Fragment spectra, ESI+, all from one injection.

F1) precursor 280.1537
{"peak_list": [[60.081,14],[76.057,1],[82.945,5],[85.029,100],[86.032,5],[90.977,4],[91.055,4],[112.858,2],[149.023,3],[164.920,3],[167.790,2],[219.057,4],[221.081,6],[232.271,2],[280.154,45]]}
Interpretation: Composition C15H22NO4+; not identified further. Class: Fatty Acyls. Estimated probability 1.00. RT 136 s.
Peak assignments: 60.081 C3H10N+; 85.029 C4H5O2+; 221.081 C12H13O4+ (C3H9N lost); 280.154 C15H22NO4+ (precursor)

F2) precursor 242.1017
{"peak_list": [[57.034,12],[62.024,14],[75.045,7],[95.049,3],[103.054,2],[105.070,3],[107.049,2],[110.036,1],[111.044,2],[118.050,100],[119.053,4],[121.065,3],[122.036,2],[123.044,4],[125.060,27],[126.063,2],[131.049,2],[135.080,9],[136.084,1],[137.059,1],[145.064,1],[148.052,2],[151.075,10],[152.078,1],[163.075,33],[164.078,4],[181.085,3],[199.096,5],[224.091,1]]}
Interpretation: Level 2: methocarbamol | C11H15NO5 | [M+H]+ | COc1ccccc1OCC(O)COC(N)=O. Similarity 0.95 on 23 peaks. RT 170 s.
Peak assignments: 57.034 C3H5O+; 62.024 CH4NO2+; 75.045 C3H7O2+; 95.049 C6H7O+; 103.054 C8H7+; 105.070 C8H9+; 107.049 C7H7O+ (piece *c1ccccc1OC); 111.044 C6H7O2+; 118.050 C4H8NO3+ (piece *CC(O)COC(N)=O); 121.065 C8H9O+; 123.044 C7H7O2+ (piece *Oc1ccccc1OC); 125.060 C7H9O2+ (piece *Oc1ccccc1OC); 131.049 C9H7O+; 135.080 C9H11O+; 137.059 C8H9O2+ (piece *COc1ccccc1OC); 145.064 C10H9O+ (CH7NO4 lost); 151.075 C9H11O2+ (C2H5NO3 lost); 163.075 C10H11O2+ (CH5NO3 lost); 181.085 C10H13O3+ (piece *CC(O)COc1ccccc1OC); 199.096 C10H15O4+ (HNCO lost); 224.091 C11H14NO4+ (H2O lost)

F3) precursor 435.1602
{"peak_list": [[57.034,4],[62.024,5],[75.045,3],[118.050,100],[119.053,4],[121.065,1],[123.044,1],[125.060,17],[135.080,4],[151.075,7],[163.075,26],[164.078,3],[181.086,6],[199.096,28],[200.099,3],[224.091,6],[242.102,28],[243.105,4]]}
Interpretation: Likely formula C17H23NO11 ([M+NH4]+, ion C17H27N2O11+). Class: Organooxygen compounds. Estimated probability 0.97. RT 152 s.
Peak assignments: 57.034 C3H5O+; 62.024 CH4NO2+; 118.050 C4H8NO3+; 125.060 C7H9O2+; 151.075 C9H11O2+; 163.075 C10H11O2+; 181.086 C10H13O3+; 199.096 C10H15O4+; 224.091 C11H14NO4+; 242.102 C11H16NO5+
Structure candidates for C17H23NO11 [M+NH4]+, most likely first: COc1ccccc1OCC(COC(N)=O)OC1OC(C(=O)O)C(O)C(O)C1O, p=44%; not listed, p=56%

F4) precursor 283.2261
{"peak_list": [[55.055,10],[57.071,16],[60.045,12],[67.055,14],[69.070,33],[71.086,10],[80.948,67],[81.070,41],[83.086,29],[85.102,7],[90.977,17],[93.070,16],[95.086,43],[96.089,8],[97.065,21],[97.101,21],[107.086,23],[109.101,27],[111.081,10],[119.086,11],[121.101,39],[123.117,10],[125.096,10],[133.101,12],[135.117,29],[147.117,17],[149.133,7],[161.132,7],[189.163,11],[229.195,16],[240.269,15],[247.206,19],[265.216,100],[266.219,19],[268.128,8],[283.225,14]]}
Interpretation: Composition C17H31O3+; not identified further. Estimated probability 0.99. RT 323 s.
Peak assignments: 55.055 C4H7+; 57.071 C4H9+; 67.055 C5H7+; 69.070 C5H9+; 71.086 C5H11+; 81.070 C6H9+; 83.086 C6H11+; 85.102 C6H13+; 93.070 C7H9+; 95.086 C7H11+; 97.065 C6H9O+; 97.101 C7H13+; 107.086 C8H11+; 109.101 C8H13+; 111.081 C7H11O+; 119.086 C9H11+; 121.101 C9H13+; 123.117 C9H15+; 125.096 C8H13O+; 133.101 C10H13+; 135.117 C10H15+; 147.117 C11H15+; 149.133 C11H17+; 189.163 C14H21+ (C3H10O3 lost); 229.195 C17H25+ (3 H2O lost); 247.206 C17H27O+ (2 H2O lost); 265.216 C17H29O2+ (H2O lost); 283.225 C17H31O3+ (precursor)

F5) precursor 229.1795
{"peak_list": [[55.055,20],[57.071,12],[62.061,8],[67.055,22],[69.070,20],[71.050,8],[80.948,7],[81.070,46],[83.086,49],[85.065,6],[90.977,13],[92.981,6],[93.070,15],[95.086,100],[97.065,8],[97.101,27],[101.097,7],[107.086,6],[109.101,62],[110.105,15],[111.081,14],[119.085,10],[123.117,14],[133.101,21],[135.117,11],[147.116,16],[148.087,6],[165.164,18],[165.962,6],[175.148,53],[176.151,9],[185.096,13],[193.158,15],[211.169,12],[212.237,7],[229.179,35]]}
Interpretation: Composition C13H25O3+; not identified further. Estimated probability 1.00. RT 266 s.
Peak assignments: 55.055 C4H7+; 57.071 C4H9+; 67.055 C5H7+; 69.070 C5H9+; 71.050 C4H7O+; 81.070 C6H9+; 83.086 C6H11+; 85.065 C5H9O+; 93.070 C7H9+; 95.086 C7H11+; 97.065 C6H9O+; 97.101 C7H13+; 101.097 C6H13O+; 107.086 C8H11+; 109.101 C8H13+; 111.081 C7H11O+; 119.085 C9H11+; 123.117 C9H15+; 133.101 C10H13+ (C3H12O3 lost); 135.117 C10H15+ (C3H10O3 lost); 147.116 C11H15+ (C2H10O3 lost); 165.164 C12H21+ (CH2O2 + H2O lost); 175.148 C13H19+ (3 H2O lost); 193.158 C13H21O+ (2 H2O lost); 211.169 C13H23O2+ (H2O lost); 229.179 C13H25O3+ (precursor)

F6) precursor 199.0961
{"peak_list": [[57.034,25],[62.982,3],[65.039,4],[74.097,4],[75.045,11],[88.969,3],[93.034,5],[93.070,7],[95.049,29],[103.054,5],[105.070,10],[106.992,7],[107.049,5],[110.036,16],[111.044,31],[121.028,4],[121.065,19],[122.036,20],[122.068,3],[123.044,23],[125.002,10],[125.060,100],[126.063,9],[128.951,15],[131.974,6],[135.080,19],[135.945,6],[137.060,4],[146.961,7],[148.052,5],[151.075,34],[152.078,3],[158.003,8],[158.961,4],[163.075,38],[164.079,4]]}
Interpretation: Tentative: Guaifenesin (C10H14O4, [M+H]+), OCC(O)COc1ccccc1OC, or a close isomer. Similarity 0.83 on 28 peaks. RT 168 s.
Peak assignments: 57.034 C3H5O+; 65.039 C5H5+; 75.045 C3H7O2+; 93.034 C6H5O+; 93.070 C7H9+; 95.049 C6H7O+; 103.054 C8H7+ (C2H8O4 lost); 105.070 C8H9+ (C2H6O4 lost); 107.049 C7H7O+ (C3H8O3 lost); 110.036 C6H6O2+•; 111.044 C6H7O2+ (C4H8O2 lost); 121.028 C7H5O2+ (C3H10O2 lost); 121.065 C8H9O+ (C2H6O3 lost); 122.036 C7H6O2+•; 123.044 C7H7O2+ (C3H8O2 lost); 125.060 C7H9O2+ (C3H6O2 lost); 135.080 C9H11O+ (CH2O2 + H2O lost); 137.060 C8H9O2+ (C2H6O2 lost); 151.075 C9H11O2+ (CH4O2 lost); 163.075 C10H11O2+ (2 H2O lost)

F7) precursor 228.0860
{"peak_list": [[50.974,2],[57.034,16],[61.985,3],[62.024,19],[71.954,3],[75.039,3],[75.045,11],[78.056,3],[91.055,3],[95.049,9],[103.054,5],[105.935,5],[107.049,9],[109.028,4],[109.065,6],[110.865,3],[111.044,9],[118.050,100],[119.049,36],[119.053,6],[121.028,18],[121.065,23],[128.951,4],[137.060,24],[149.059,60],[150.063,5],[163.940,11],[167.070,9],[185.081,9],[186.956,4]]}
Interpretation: Composition C10H14NO5+; not identified further. Estimated probability 1.00. RT 122 s.
Peak assignments: 57.034 C3H5O+; 62.024 CH4NO2+; 75.045 C3H7O2+; 95.049 C6H7O+; 103.054 C8H7+; 107.049 C7H7O+; 109.065 C7H9O+; 111.044 C6H7O2+; 118.050 C4H8NO3+; 119.049 C8H7O+; 121.028 C7H5O2+; 121.065 C8H9O+; 137.060 C8H9O2+ (C2H5NO3 lost); 149.059 C9H9O2+ (CH5NO3 lost); 167.070 C9H11O3+ (CH3NO2 lost); 185.081 C9H13O4+ (HNCO lost)

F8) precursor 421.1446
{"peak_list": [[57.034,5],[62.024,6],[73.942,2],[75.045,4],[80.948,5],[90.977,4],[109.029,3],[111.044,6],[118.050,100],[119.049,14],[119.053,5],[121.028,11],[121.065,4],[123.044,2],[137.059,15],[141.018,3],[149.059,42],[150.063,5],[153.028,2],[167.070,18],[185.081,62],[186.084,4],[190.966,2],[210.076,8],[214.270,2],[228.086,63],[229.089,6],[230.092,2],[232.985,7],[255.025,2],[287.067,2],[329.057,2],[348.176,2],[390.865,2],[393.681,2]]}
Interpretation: Likely formula C16H21NO11 ([M+NH4]+, ion C16H25N2O11+). Estimated probability 0.99. RT 135 s.
Peak assignments: 57.034 C3H5O+; 62.024 CH4NO2+; 111.044 C6H7O2+; 118.050 C4H8NO3+; 119.049 C8H7O+; 121.028 C7H5O2+; 121.065 C8H9O+; 137.059 C8H9O2+; 149.059 C9H9O2+; 167.070 C9H11O3+; 185.081 C9H13O4+; 210.076 C10H12NO4+; 228.086 C10H14NO5+
Structure candidates for C16H21NO11 [M+NH4]+, most likely first: NC(=O)OCC(O)COc1ccccc1OC1OC(C(=O)O)C(O)C(O)C1O, p=49%; NC(=O)OCC(COc1ccccc1O)OC1OC(C(=O)O)C(O)C(O)C1O (in silico), p=4%; not listed, p=47%

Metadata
Source: Homo sapiens
Mass spectrometer: Q Exactive
Study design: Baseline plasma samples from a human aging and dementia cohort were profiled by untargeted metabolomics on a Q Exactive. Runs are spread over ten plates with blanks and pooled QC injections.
Sample: material: blood plasma
Project: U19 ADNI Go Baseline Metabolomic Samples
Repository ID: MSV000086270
